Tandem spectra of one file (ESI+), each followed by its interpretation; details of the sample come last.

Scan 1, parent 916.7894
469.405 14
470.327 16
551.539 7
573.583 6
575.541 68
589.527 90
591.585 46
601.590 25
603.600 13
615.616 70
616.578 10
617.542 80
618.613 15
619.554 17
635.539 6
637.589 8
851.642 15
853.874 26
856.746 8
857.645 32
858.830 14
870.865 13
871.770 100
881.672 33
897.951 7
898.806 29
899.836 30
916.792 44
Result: No annotation. Observed at 65.1 min.

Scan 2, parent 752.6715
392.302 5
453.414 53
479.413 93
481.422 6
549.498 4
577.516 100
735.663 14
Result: Composition C46H90NO6+; not identified further. Observed at 67.1 min.
Peak formulas, by exact mass: 481.422 C30H57O4+ | 577.516 C37H69O4+

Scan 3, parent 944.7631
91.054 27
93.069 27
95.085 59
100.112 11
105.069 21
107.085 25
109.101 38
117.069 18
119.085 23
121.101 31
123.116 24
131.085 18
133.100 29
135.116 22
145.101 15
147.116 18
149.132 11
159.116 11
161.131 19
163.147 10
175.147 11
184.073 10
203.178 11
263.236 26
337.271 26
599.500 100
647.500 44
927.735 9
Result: Composition C61H102NO6+; not identified further. Observed at 67.8 min.
Peak formulas, by exact mass: 91.054 C7H7+ | 93.069 C7H9+ | 95.085 C7H11+ | 105.069 C8H9+ | 107.085 C8H11+ | 109.101 C8H13+ | 117.069 C9H9+ | 119.085 C9H11+ | 121.101 C9H13+ | 123.116 C9H15+ | 131.085 C10H11+ | 133.100 C10H13+ | 135.116 C10H15+ | 145.101 C11H13+ | 147.116 C11H15+ | 149.132 C11H17+ | 159.116 C12H15+ | 161.131 C12H17+ | 163.147 C12H19+ | 175.147 C13H19+ | 184.073 C9H12O4+• | 203.178 C15H23+ | 263.236 C18H31O+ | 337.271 C21H37O3+ | 599.500 C39H67O4+ | 647.500 C43H67O4+ | 927.735 C61H99O6+

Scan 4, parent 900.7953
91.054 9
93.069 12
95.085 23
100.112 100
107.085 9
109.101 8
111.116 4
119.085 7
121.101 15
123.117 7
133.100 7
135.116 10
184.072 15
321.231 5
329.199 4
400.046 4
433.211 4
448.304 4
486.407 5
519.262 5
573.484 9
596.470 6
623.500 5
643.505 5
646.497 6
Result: Composition C57H106NO6+; not identified further. Observed at 67.9 min.
Peak formulas, by exact mass: 91.054 C7H7+ | 93.069 C7H9+ | 95.085 C7H11+ | 107.085 C8H11+ | 109.101 C8H13+ | 111.116 C8H15+ | 119.085 C9H11+ | 121.101 C9H13+ | 123.117 C9H15+ | 133.100 C10H13+ | 135.116 C10H15+ | 184.072 C9H12O4+• | 448.304 C26H42NO5+ | 486.407 C35H52N+ | 573.484 C37H65O4+

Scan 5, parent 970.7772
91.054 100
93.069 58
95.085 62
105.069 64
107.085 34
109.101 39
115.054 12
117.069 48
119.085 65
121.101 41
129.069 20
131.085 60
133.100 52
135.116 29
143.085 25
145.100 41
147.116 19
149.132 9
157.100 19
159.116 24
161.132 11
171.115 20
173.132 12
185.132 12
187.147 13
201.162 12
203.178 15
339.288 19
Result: Tentative composition C63H104NO6+. Observed at 68.4 min.
Peak formulas, by exact mass: 91.054 C7H7+ | 93.069 C7H9+ | 95.085 C7H11+ | 105.069 C8H9+ | 107.085 C8H11+ | 109.101 C8H13+ | 115.054 C9H7+ | 117.069 C9H9+ | 119.085 C9H11+ | 121.101 C9H13+ | 129.069 C10H9+ | 131.085 C10H11+ | 133.100 C10H13+ | 135.116 C10H15+ | 143.085 C11H11+ | 145.100 C11H13+ | 147.116 C11H15+ | 149.132 C11H17+ | 157.100 C12H13+ | 159.116 C12H15+ | 161.132 C12H17+ | 171.115 C13H15+ | 173.132 C13H17+ | 185.132 C14H17+ | 187.147 C14H19+ | 201.162 C15H21+ | 203.178 C15H23+ | 339.288 C21H39O3+

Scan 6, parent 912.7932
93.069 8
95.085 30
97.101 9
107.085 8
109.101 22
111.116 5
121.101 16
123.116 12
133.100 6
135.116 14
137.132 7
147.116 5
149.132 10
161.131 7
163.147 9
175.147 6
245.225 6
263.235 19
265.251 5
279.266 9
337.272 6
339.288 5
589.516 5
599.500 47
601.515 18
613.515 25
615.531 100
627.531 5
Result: Lipid: TG 55:5 (C58H102O6, [M+NH4]+). Observed at 69.7 min.
Peak formulas, by exact mass: 93.069 C7H9+ | 95.085 C7H11+ | 97.101 C7H13+ | 107.085 C8H11+ | 109.101 C8H13+ | 111.116 C8H15+ | 121.101 C9H13+ | 123.116 C9H15+ | 133.100 C10H13+ | 135.116 C10H15+ | 137.132 C10H17+ | 147.116 C11H15+ | 149.132 C11H17+ | 161.131 C12H17+ | 163.147 C12H19+ | 175.147 C13H19+ | 245.225 C18H29+ | 263.235 C18H31O+ | 265.251 C18H33O+ | 279.266 C19H35O+ | 337.272 C21H37O3+ | 339.288 C21H39O3+ | 589.516 C38H69O4+ | 599.500 C39H67O4+ | 601.515 C39H69O4+ | 613.515 C40H69O4+ | 615.531 C40H71O4+ | 627.531 C41H71O4+

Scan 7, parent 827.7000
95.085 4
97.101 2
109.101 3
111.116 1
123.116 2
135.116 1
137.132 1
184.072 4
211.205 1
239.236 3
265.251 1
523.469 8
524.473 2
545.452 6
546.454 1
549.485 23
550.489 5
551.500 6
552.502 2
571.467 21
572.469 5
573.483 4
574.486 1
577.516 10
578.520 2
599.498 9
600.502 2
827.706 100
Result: Likely formula C51H96O6 ([M+Na]+, ion C51H96NaO6+). Observed at 69.7 min.
Peak formulas, by exact mass: 95.085 C7H11+ | 97.101 C7H13+ | 109.101 C8H13+ | 111.116 C8H15+ | 123.116 C9H15+ | 135.116 C10H15+ | 137.132 C10H17+ | 184.072 C9H12O4+• | 211.205 C14H27O+ | 239.236 C16H31O+ | 265.251 C18H33O+ | 571.467 C35H64NaO4+ | 599.498 C37H68NaO4+ | 827.706 C51H96NaO6+ (precursor)

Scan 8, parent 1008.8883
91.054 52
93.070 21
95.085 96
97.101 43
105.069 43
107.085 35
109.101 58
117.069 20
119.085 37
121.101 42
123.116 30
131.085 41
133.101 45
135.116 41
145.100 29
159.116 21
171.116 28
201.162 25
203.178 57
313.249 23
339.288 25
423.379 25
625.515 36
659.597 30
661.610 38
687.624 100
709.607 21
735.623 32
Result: Composition C65H118NO6+; not identified further. Observed at 72.0 min.
Peak formulas, by exact mass: 91.054 C7H7+ | 93.070 C7H9+ | 95.085 C7H11+ | 97.101 C7H13+ | 105.069 C8H9+ | 107.085 C8H11+ | 109.101 C8H13+ | 117.069 C9H9+ | 119.085 C9H11+ | 121.101 C9H13+ | 123.116 C9H15+ | 131.085 C10H11+ | 133.101 C10H13+ | 135.116 C10H15+ | 145.100 C11H13+ | 159.116 C12H15+ | 171.116 C13H15+ | 201.162 C15H21+ | 203.178 C15H23+ | 339.288 C21H39O3+ | 625.515 C41H69O4+ | 661.610 C43H81O4+ | 687.624 C45H83O4+ | 709.607 C47H81O4+ | 735.623 C49H83O4+

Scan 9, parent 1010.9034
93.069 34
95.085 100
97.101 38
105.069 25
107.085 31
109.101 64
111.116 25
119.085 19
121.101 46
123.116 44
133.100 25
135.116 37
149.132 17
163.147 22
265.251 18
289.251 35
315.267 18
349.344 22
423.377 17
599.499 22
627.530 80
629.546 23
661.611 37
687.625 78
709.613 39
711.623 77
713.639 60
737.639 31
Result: Lipid: TG 62:5 (C65H116O6, [M+NH4]+). Observed at 72.4 min.
Peak formulas, by exact mass: 93.069 C7H9+ | 95.085 C7H11+ | 97.101 C7H13+ | 105.069 C8H9+ | 107.085 C8H11+ | 109.101 C8H13+ | 111.116 C8H15+ | 119.085 C9H11+ | 121.101 C9H13+ | 123.116 C9H15+ | 133.100 C10H13+ | 135.116 C10H15+ | 149.132 C11H17+ | 163.147 C12H19+ | 265.251 C18H33O+ | 289.251 C20H33O+ | 315.267 C22H35O+ | 349.344 C24H45O+ | 599.499 C39H67O4+ | 627.530 C41H71O4+ | 629.546 C41H73O4+ | 661.611 C43H81O4+ | 687.625 C45H83O4+ | 709.613 C47H81O4+ | 711.623 C47H83O4+ | 713.639 C47H85O4+ | 737.639 C49H85O4+

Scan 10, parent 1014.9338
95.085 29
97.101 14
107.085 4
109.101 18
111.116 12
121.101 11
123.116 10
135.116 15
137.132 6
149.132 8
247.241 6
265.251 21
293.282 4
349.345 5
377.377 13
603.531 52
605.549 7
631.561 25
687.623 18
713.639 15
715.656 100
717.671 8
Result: [M+NH4]+ of TG 62:3, C65H120O6 (rule-based lipid annotation). Observed at 73.3 min.
Peak formulas, by exact mass: 95.085 C7H11+ | 97.101 C7H13+ | 107.085 C8H11+ | 109.101 C8H13+ | 111.116 C8H15+ | 121.101 C9H13+ | 123.116 C9H15+ | 135.116 C10H15+ | 137.132 C10H17+ | 149.132 C11H17+ | 247.241 C18H31+ | 265.251 C18H33O+ | 293.282 C20H37O+ | 349.345 C24H45O+ | 377.377 C26H49O+ | 603.531 C39H71O4+ | 605.549 C39H73O4+ | 631.561 C41H75O4+ | 687.623 C45H83O4+ | 713.639 C47H85O4+ | 715.656 C47H87O4+ | 717.671 C47H89O4+

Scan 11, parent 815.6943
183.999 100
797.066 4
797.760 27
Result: Composition C47H96N2O6P+; not identified further. Observed at 82.4 min.
Peak formulas, by exact mass: 183.999 C3H7NO6P+

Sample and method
Organism: Mus musculus
Mass spectrometer: LTQ Orbitrap Velos
Time: 2 days
Material: lung
Method: lipidomics LC-MS/MS positive mode, LTQ Orbitrap Velos
Data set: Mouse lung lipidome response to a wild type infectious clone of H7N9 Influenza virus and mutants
Tags: omics, lipidomics, H7N9
